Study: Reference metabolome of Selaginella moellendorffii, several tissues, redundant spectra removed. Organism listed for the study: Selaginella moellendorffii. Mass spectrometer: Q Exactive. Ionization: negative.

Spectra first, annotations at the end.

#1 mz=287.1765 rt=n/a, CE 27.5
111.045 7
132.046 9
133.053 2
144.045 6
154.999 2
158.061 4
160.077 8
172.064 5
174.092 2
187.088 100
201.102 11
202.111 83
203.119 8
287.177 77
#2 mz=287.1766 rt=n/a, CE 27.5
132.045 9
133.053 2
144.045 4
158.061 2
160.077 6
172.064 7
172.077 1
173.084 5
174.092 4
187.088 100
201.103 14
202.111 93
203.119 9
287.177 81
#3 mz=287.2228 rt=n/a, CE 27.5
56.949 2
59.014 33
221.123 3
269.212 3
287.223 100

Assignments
1 (287.1765): Likely formula C17H24N2O2 ([M-H]-, ion C17H23N2O2-).
Fragment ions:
111.045 = C6H7O2-
132.046 = C8H6NO-
144.045 = C9H6NO-
158.061 = C10H8NO-
160.077 = C10H10NO-
187.088 = C11H11N2O-
202.111 = C12H14N2O-•
203.119 = C12H15N2O- (loss of C5H8O)
287.177 = C17H23N2O2- precursor
2 (287.1766): Likely formula C17H24N2O2 ([M-H]-, ion C17H23N2O2-). Estimated probability 0.98.
Fragment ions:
132.045 = C8H6NO-
144.045 = C9H6NO-
160.077 = C10H10NO-
187.088 = C11H11N2O-
201.103 = C12H13N2O- (loss of C5H10O)
202.111 = C12H14N2O-•
203.119 = C12H15N2O- (loss of C5H8O)
287.177 = C17H23N2O2- precursor
3 (287.2228): The ion is C16H31O4-. Estimated probability 0.99.
Fragment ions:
59.014 = C2H3O2-
287.223 = C16H31O4- precursor
